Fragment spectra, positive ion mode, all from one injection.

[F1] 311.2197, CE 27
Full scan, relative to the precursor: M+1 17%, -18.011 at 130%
VERY STRONG, >60% | 125.0954 [C8H13O+],275.1987 [C18H27O2+ loss of 2 H2O],293.2091 [C18H29O3+ loss of H2O]
STRONG, 25-60% | 81.0695 [C6H9+],83.0851 [C6H11+],93.0694 [C7H9+],95.0850 [C7H11+],97.1007 [C7H13+],107.0849 [C8H11+],109.1006 [C8H13+],111.0799 [C7H11O+],121.1004 [C9H13+],133.1003 [C10H13+],209.1159 [C12H17O3+]
Result: Ion formula C18H31O4+; adduct and structure open. Likely class: Fatty Acyls. Elutes at 50 s.

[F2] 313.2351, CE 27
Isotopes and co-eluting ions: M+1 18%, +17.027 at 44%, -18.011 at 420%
VERY STRONG, >60% | 141.1265 [C9H17O+],277.2145 [C18H29O2+ loss of 2 H2O]
STRONG, 25-60% | 81.0695 [C6H9+],93.0695 [C7H9+],95.0851 [C7H11+],97.1007 [C7H13+],107.0849 [C8H11+],109.1007 [C8H13+],121.1005 [C9H13+],125.0953 [C8H13O+],135.1160 [C10H15+],147.1160 [C11H15+],149.1316 [C11H17+],295.2248 [C18H31O3+ loss of H2O]
Result: Ion formula C18H33O4+; adduct and structure open. Another ion of the same compound would help confirm this. Elutes at 52 s.

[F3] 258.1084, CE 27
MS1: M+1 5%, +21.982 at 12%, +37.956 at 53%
VERY STRONG, >60% | 104.1064 [C5H14NO+]
MEDIUM, 5-25% | 86.0960 [C5H12N+],124.9991 [C2H6O4P+],184.0721 [C5H15NO4P+ loss of C3H6O2],202.2152,258.1084 [C8H21NO6P+ (precursor)]
Result: Ion formula C8H21NO6P+; adduct and structure open. Likely class: Glycerophospholipids. Elutes at 55 s.

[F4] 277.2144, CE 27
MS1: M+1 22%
VERY STRONG, >60% | 93.0694 [C7H9+],121.1005 [C9H13+],135.1160 [C10H15+],277.2153 [C18H29O2+ (precursor)]
STRONG, 25-60% | 81.0695 [C6H9+],95.0850 [C7H11+],105.0693 [C8H9+],107.0849 [C8H11+],109.1005 [C8H13+],119.0849 [C9H11+],133.1004 [C10H13+],147.1158 [C11H15+],149.1315 [C11H17+],163.1107 [C11H15O+]
Result: Ion formula C18H29O2+; adduct and structure open. Elutes at 56 s.

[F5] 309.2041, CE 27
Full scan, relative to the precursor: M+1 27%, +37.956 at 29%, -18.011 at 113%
VERY STRONG, >60% | 273.1829 [C18H25O2+ loss of 2 H2O],291.1935 [C18H27O3+ loss of H2O]
STRONG, 25-60% | 81.0695 [C6H9+],93.0694 [C7H9+],95.0849 [C7H11+],107.0850 [C8H11+],109.0642 [C7H9O+],113.0591 [C6H9O2+],121.1005 [C9H13+],123.0798 [C8H11O+],145.1005 [C11H13+],147.1159 [C11H15+],157.1001,193.1213
Result: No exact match. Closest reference: FA 18:2;O3 ([M+H-2H2O]+ 293.2111), shifted by +15.9949 (+O). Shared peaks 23, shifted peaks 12. That gives C18H29O4+. Reads as an extra oxygen (hydroxylated or oxidized form). The scaffold is a hypothesis. Elutes at 57 s.

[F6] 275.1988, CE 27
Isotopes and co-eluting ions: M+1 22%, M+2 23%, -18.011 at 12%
VERY STRONG, >60% | 275.1986 [C18H27O2+ (precursor)]
STRONG, 25-60% | 105.0693 [C8H9+],119.0849 [C9H11+],133.1005 [C10H13+],145.1003 [C11H13+],147.1159 [C11H15+]
MEDIUM, 5-25% | 81.0693 [C6H9+],91.0536 [C7H7+],93.0692 [C7H9+],95.0848 [C7H11+],107.0850 [C8H11+],121.1004 [C9H13+],159.1156 [C12H15+],257.1877 [C18H25O+ loss of H2O]
Result: Formula only (level 4): ion C18H27O2+; adduct uncertain. Elutes at 57 s.

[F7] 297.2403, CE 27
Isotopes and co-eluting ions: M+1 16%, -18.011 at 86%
VERY STRONG, >60% | 81.0695 [C6H9+],95.0851 [C7H11+]
STRONG, 25-60% | 85.1007 [C6H13+],93.0695 [C7H9+],107.0850 [C8H11+],109.1006 [C8H13+],121.1005 [C9H13+],123.1161 [C9H15+],133.1004 [C10H13+],135.1161 [C10H15+],261.2196 [C18H29O+ loss of 2 H2O],279.2304 [C18H31O2+ loss of H2O]
MEDIUM, 5-25% | 113.0954 [C7H13O+],149.1315 [C11H17+]
Result: Ion formula C18H33O3+; adduct and structure open. Elutes at 58 s.

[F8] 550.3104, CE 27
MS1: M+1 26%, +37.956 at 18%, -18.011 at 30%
VERY STRONG, >60% | 184.0721 [C5H15NO4P+]
MEDIUM, 5-25% | 104.1064 [C5H14NO+],550.3105 [C26H49NO9P+ (precursor)]
WEAK, <5% | 222.0280,532.2993
Result: Ion formula C26H49NO9P+; adduct and structure open. Likely class: Glycerophospholipids. Elutes at 59 s.

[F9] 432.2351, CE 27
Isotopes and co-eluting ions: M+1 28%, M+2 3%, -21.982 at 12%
VERY STRONG, >60% | 105.0693 [C8H9+]
STRONG, 25-60% | 121.0641 [C8H9O+]
MEDIUM, 5-25% | 147.0642 [C6H11O4+]
WEAK, <5% | 119.0484,119.0849 [C9H11+],129.0538 [C6H9O3+],136.0607,267.1212 [C14H19O5+]
Result: C24H34NO6+; most likely C24H30O6 as [M+NH4]+. No structure assigned. Elutes at 59 s.

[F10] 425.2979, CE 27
VERY STRONG, >60% | 129.0651 [C5H9N2O2+],130.0491 [C5H8NO3+],147.0755 [C5H11N2O3+]
MEDIUM, 5-25% | 83.0600 [C4H7N2+],84.0440 [C4H6NO+],95.0851 [C7H11+],101.0704 [C4H9N2O+],102.0544 [C4H8NO2+],121.1005 [C9H13+],135.1160 [C10H15+],261.2195 [C18H29O+]
WEAK, <5% | 81.0695 [C6H9+],109.1007,243.2090
Result: C23H41N2O5+; most likely C23H40N2O5 as [M+H]+. No structure assigned. Likely class: Carboxylic acids and derivatives. Elutes at 59 s.

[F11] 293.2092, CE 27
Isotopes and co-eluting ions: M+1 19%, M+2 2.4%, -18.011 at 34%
VERY STRONG, >60% | 293.2091 [C18H29O3+ (precursor)]
STRONG, 25-60% | 107.0849 [C8H11+],149.0951 [C10H13O+],151.1107 [C10H15O+],275.1986 [C18H27O2+ loss of H2O]
MEDIUM, 5-25% | 81.0695 [C6H9+],93.0694 [C7H9+],95.0487 [C6H7O+],95.0850 [C7H11+],133.1002 [C10H13+],137.0953 [C9H13O+],147.1158 [C11H15+],163.1108 [C11H15O+],177.1261 [C12H17O+]
Result: Ion formula C18H29O3+; adduct and structure open. Likely class: Fatty Acyls. Elutes at 62 s.

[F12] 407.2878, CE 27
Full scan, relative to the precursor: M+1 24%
VERY STRONG, >60% | 129.0651 [C5H9N2O2+],130.0491 [C5H8NO3+],147.0755 [C5H11N2O3+]
STRONG, 25-60% | 261.2195 [C18H29O+]
MEDIUM, 5-25% | 83.0600 [C4H7N2+],84.0440 [C4H6NO+],101.0703 [C4H9N2O+],102.0543 [C4H8NO2+],107.0850 [C8H11+],121.1005 [C9H13+],135.1161 [C10H15+],149.1317 [C11H17+],243.2088 [C18H27+],376.2572
Result: Tentative: FA 18:3 amide of glutamine (C23H38N2O4, [M+H]+). (N-acyl amide). Elutes at 63 s.

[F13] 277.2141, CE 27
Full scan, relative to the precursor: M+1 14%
VERY STRONG, >60% | 93.0694 [C7H9+],107.0850 [C8H11+],121.1005 [C9H13+],135.1160 [C10H15+],277.2144 [C18H29O2+ (precursor)]
STRONG, 25-60% | 81.0695 [C6H9+],95.0851 [C7H11+],109.1007 [C8H13+],147.1159 [C11H15+],149.1316 [C11H17+],259.2711
MEDIUM, 5-25% | 119.0849 [C9H11+],133.1004 [C10H13+],259.2037 [C18H27O+ loss of H2O]
Result: Ion formula C18H29O2+; adduct and structure open. Elutes at 64 s.

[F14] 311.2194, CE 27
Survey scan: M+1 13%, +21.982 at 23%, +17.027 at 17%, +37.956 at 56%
VERY STRONG, >60% | 95.0850 [C7H11+],275.1986 [C18H27O2+ loss of 2 H2O],293.2091 [C18H29O3+ loss of H2O]
STRONG, 25-60% | 81.0695 [C6H9+],93.0694 [C7H9+],99.0798 [C6H11O+],107.0849 [C8H11+],109.1006 [C8H13+],121.1002 [C9H13+],125.0952 [C8H13O+],133.1004 [C10H13+],135.1163 [C10H15+],139.1107 [C9H15O+],209.1157 [C12H17O3+]
Result: Ion formula C18H31O4+; adduct and structure open. Likely class: Fatty Acyls. Elutes at 65 s.

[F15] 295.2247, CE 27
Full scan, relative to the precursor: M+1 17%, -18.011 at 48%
VERY STRONG, >60% | 81.0695 [C6H9+],95.0851 [C7H11+],277.2144 [C18H29O2+ loss of H2O]
STRONG, 25-60% | 93.0694 [C7H9+],107.0849 [C8H11+],109.1006 [C8H13+],119.0849 [C9H11+],121.1004 [C9H13+],125.0954 [C8H13O+],133.1004 [C10H13+],135.1160 [C10H15+],147.1159 [C11H15+],151.1108 [C10H15O+],161.1315 [C12H17+]
Result: Ion formula probably C18H31O3+. Elutes at 65 s.

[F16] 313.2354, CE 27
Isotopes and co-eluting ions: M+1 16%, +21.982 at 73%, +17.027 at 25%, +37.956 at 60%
VERY STRONG, >60% | 141.1265 [C9H17O+],277.2143 [C18H29O2+ loss of 2 H2O],295.2248 [C18H31O3+ loss of H2O]
STRONG, 25-60% | 81.0695 [C6H9+],95.0851 [C7H11+],97.1007 [C7H13+],99.0800 [C6H11O+],107.0849 [C8H11+],109.1006 [C8H13+],121.1006 [C9H13+],125.0953 [C8H13O+],133.1005 [C10H13+],135.1160 [C10H15+],147.1158 [C11H15+]
Result: Ion formula C18H33O4+; adduct and structure open. Elutes at 67 s.

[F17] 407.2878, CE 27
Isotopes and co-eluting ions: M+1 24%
VERY STRONG, >60% | 129.0651 [C5H9N2O2+],130.0491 [C5H8NO3+],147.0755 [C5H11N2O3+]
MEDIUM, 5-25% | 83.0599 [C4H7N2+],84.0440 [C4H6NO+],101.0704 [C4H9N2O+],102.0544 [C4H8NO2+],107.0851 [C8H11+],121.1004 [C9H13+],135.1161 [C10H15+],149.1316 [C11H17+],163.1472 [C12H19+],243.2093 [C18H27+],261.2195 [C18H29O+]
Result: FA 18:3 amide of glutamine, C23H38N2O4, [M+H]+ (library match). Class: N-acyl amide. Elutes at 68 s.

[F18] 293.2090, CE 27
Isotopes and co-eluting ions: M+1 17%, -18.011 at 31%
VERY STRONG, >60% | 293.2092 [C18H29O3+ (precursor)]
STRONG, 25-60% | 137.0953 [C9H13O+],275.1986 [C18H27O2+ loss of H2O]
MEDIUM, 5-25% | 81.0695 [C6H9+],95.0488 [C6H7O+],95.0851 [C7H11+],107.0851 [C8H11+],109.1006 [C8H13+],119.0849 [C9H11+],131.0848 [C10H11+],133.1004 [C10H13+],149.0952 [C10H13O+],151.1109 [C10H15O+],163.1107 [C11H15O+]
Result: Ion formula C18H29O3+; adduct and structure open. Elutes at 69 s.

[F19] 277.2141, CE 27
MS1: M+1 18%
VERY STRONG, >60% | 93.0694 [C7H9+],107.0850 [C8H11+],135.1160 [C10H15+],277.2144 [C18H29O2+ (precursor)]
STRONG, 25-60% | 81.0695 [C6H9+],95.0851 [C7H11+],109.1007 [C8H13+],121.1005 [C9H13+],133.1005 [C10H13+],147.1159 [C11H15+],149.1316 [C11H17+]
MEDIUM, 5-25% | 119.0849 [C9H11+],161.1315 [C12H17+],163.1105 [C11H15O+]
Result: Ion formula C18H29O2+; adduct and structure open. Elutes at 71 s.

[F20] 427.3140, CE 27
VERY STRONG, >60% | 129.0651 [C5H9N2O2+],130.0491 [C5H8NO3+]
STRONG, 25-60% | 147.0755 [C5H11N2O3+],410.2178
MEDIUM, 5-25% | 83.0599 [C4H7N2+],84.0440 [C4H6NO+],101.0705 [C4H9N2O+],102.0544 [C4H8NO2+],263.2352 [C18H31O+],409.3048 [C23H41N2O4+ loss of H2O]
WEAK, <5% | 109.1004,245.2242 [C18H29+],280.2617,392.2764
Result: C23H43N2O5+; most likely C23H42N2O5 as [M+H]+. No structure assigned. Likely class: Carboxylic acids and derivatives. Elutes at 71 s.

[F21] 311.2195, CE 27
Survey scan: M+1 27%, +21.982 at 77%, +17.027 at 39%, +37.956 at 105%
VERY STRONG, >60% | 95.0850 [C7H11+],209.1156 [C12H17O3+],275.1984 [C18H27O2+ loss of 2 H2O],293.2092 [C18H29O3+ loss of H2O]
STRONG, 25-60% | 81.0693 [C6H9+],93.0692 [C7H9+],97.1005 [C7H13+],107.0848 [C8H11+],109.1004 [C8H13+],121.1003 [C9H13+],125.0951 [C8H13O+],131.0845 [C10H11+],147.1157 [C11H15+],237.1103
Result: Ion formula C18H31O4+; adduct and structure open. Likely class: Fatty Acyls. Elutes at 71 s.

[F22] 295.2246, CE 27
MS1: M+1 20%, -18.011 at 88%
VERY STRONG, >60% | 81.0695 [C6H9+],93.0694 [C7H9+],95.0851 [C7H11+],107.0850 [C8H11+],277.2143 [C18H29O2+ loss of H2O]
STRONG, 25-60% | 97.1007 [C7H13+],99.0799 [C6H11O+],109.1006 [C8H13+],121.1005 [C9H13+],125.0954 [C8H13O+],133.1004 [C10H13+],135.1160 [C10H15+],147.1158 [C11H15+],151.1108 [C10H15O+]
Result: Ion formula C18H31O3+; adduct and structure open. Likely class: Fatty Acyls. Elutes at 73 s.

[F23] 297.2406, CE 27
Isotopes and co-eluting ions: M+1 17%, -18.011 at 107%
VERY STRONG, >60% | 81.0695 [C6H9+],95.0851 [C7H11+]
STRONG, 25-60% | 85.1008 [C6H13+],93.0694 [C7H9+],107.0849 [C8H11+],109.1006 [C8H13+],113.0955 [C7H13O+],121.1005 [C9H13+],123.1161 [C9H15+],133.1003 [C10H13+],135.1161 [C10H15+],149.1316 [C11H17+],261.2194 [C18H29O+ loss of 2 H2O],279.2300 [C18H31O2+ loss of H2O]
Result: Ion formula C18H33O3+; adduct and structure open. Elutes at 75 s.

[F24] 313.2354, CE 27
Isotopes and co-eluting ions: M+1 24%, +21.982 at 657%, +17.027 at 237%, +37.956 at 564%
VERY STRONG, >60% | 141.1266 [C9H17O+],277.2143 [C18H29O2+ loss of 2 H2O],295.2249 [C18H31O3+ loss of H2O]
STRONG, 25-60% | 81.0695 [C6H9+],93.0695 [C7H9+],95.0850 [C7H11+],99.0799 [C6H11O+],107.0849 [C8H11+],109.1007 [C8H13+],121.1004 [C9H13+],125.0954 [C8H13O+],135.1161 [C10H15+],163.1107 [C11H15O+],169.1213 [C10H17O2+]
Result: Ion formula C18H33O4+; adduct and structure open. Elutes at 75 s.

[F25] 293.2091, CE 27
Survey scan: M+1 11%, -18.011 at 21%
VERY STRONG, >60% | 293.2091 [C18H29O3+ (precursor)]
WEAK, <5% | 81.0695 [C6H9+],93.0692 [C7H9+],95.0484 [C6H7O+],95.0851 [C7H11+],107.0848 [C8H11+],109.1003 [C8H13+],119.0846 [C9H11+],121.1001 [C9H13+],123.0796 [C8H11O+],137.0953 [C9H13O+],149.0949 [C10H13O+],151.1109 [C10H15O+],275.1986 [C18H27O2+ loss of H2O]
Result: Ion formula probably C18H29O3+. Elutes at 77 s.

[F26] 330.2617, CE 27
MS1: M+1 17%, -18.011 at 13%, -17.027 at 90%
VERY STRONG, >60% | 125.0954 [C8H13O+],277.2143 [C18H29O2+ loss of 2 H2O + NH3]
STRONG, 25-60% | 81.0695 [C6H9+],93.0694 [C7H9+],95.0851 [C7H11+],97.1007 [C7H13+],107.0850 [C8H11+],109.1006 [C8H13+],121.1005 [C9H13+],133.1004 [C10H13+],135.1160 [C10H15+],139.1110 [C9H15O+],149.1317 [C11H17+],189.1109 [C9H17O4+]
Result: Ion formula C18H36NO4+; adduct and structure open. Elutes at 78 s.

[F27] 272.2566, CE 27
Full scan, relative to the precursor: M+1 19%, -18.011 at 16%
VERY STRONG, >60% | 254.2460 [C16H32NO+ loss of H2O]
MEDIUM, 5-25% | 100.0752 [C5H10NO+],272.2565 [C16H34NO2+ (precursor)]
WEAK, <5% | 86.0596
Result: C16H34NO2+; most likely C16H33NO2 as [M+H]+. No structure assigned. Elutes at 81 s.

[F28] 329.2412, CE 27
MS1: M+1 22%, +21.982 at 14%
VERY STRONG, >60% | 130.0491 [C5H8NO3+]
STRONG, 25-60% | 129.0651 [C5H9N2O2+],147.0755 [C5H11N2O3+]
MEDIUM, 5-25% | 83.0598 [C4H7N2+],84.0440 [C4H6NO+],95.0850 [C7H11+],101.0703 [C4H9N2O+],109.1003 [C8H13+],200.1996 [C12H26NO+]
WEAK, <5% | 81.0694 [C6H9+],121.1004,125.0950,209.0945,275.1982
Result: Level 2: C17H32N2O4 | [M+H]+ | CCCCCCCCCCCC(=O)NC(CCC(N)=O)C(=O)O Branching and double-bond position are not determined by this spectrum. Elutes at 82 s.

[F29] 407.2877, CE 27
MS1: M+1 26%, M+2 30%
VERY STRONG, >60% | 129.0651 [C5H9N2O2+],130.0491 [C5H8NO3+],147.0755 [C5H11N2O3+]
STRONG, 25-60% | 261.2194 [C18H29O+]
MEDIUM, 5-25% | 83.0599 [C4H7N2+],84.0440 [C4H6NO+],93.0694 [C7H9+],95.0487,101.0704 [C4H9N2O+],121.1005 [C9H13+],135.1160 [C10H15+],149.1315 [C11H17+],163.1470 [C12H19+],243.2091 [C18H27+]
Result: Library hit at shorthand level: FA 18:3 amide of glutamine | C23H38N2O4 | [M+H]+. Compound class: N-acyl amide. Elutes at 83 s.

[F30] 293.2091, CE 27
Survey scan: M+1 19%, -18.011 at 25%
VERY STRONG, >60% | 293.2091 [C18H29O3+ (precursor)]
WEAK, <5% | 81.0696 [C6H9+],93.0692 [C7H9+],95.0485 [C6H7O+],95.0851 [C7H11+],101.0588 [C5H9O2+],125.0952 [C8H13O+],133.1004 [C10H13+],137.0950 [C9H13O+],149.0222,149.0951 [C10H13O+],151.1109 [C10H15O+],163.1107 [C11H15O+],275.1986 [C18H27O2+ loss of H2O]
Result: Ion formula probably C18H29O3+. Elutes at 83 s.

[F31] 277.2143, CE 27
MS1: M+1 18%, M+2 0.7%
VERY STRONG, >60% | 93.0694 [C7H9+],277.2143 [C16H30NaO2+ (precursor)]
STRONG, 25-60% | 81.0695 [C6H9+],95.0851 [C7H11+],107.0850 [C8H11+],109.1007 [C8H13+],121.1005 [C9H13+],135.1161 [C10H15+],147.1159 [C11H15+]
MEDIUM, 5-25% | 119.0849 [C9H11+],133.1004 [C10H13+],149.1316 [C11H17+],163.1107,259.2039 [C16H28NaO+ loss of H2O]
Result: Ion formula C16H30NaO2+; adduct and structure open. Another ion of the same compound would help confirm this. Elutes at 86 s.

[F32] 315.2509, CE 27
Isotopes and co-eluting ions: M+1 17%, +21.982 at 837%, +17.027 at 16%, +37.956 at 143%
VERY STRONG, >60% | 81.0695 [C6H9+],95.0851 [C7H11+],279.2301 [C18H31O2+ loss of 2 H2O]
STRONG, 25-60% | 85.1008 [C6H13+],109.1006 [C8H13+],113.0955 [C7H13O+],121.1005 [C9H13+],123.1161 [C9H15+],133.1004 [C10H13+],135.1160 [C10H15+],137.1316 [C10H17+],147.1159 [C11H15+],149.1315 [C11H17+],261.2192 [C18H29O+ loss of 3 H2O]
Result: C18H35O4+; most likely C18H34O4 as [M+H]+. No structure assigned. Elutes at 89 s.
Candidates for C18H34O4 [M+H]+, with the chance of each: 18-hydroxy-(9,10)-epoxy-octadecanoate, O=C(O)CCCCCCCC1OC1CCCCCCCCO (0.10); not listed (0.90)

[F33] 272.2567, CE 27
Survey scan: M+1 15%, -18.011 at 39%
VERY STRONG, >60% | 254.2460 [C16H32NO+ loss of H2O]
MEDIUM, 5-25% | 100.0751 [C5H10NO+],272.2564 [C16H34NO2+ (precursor)]
WEAK, <5% | 86.0596,224.2356
Result: C16H34NO2+; most likely C16H33NO2 as [M+H]+. No structure assigned. Elutes at 89 s.
Candidates for C16H33NO2 [M+H]+, with the chance of each: CCCCCCCCCCCCN1CCOC(O)C1 (in silico) (0.11); not listed (0.89)

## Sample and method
Species: Helicoverpa armigera
Instrument: Thermo Fusion Tribrid Orbitrap
Treatment: artificial diet (control)
Time: early response (0.5-6 h)
Medium: artificial diet
Method: positive mode
Material: whole larvae
Run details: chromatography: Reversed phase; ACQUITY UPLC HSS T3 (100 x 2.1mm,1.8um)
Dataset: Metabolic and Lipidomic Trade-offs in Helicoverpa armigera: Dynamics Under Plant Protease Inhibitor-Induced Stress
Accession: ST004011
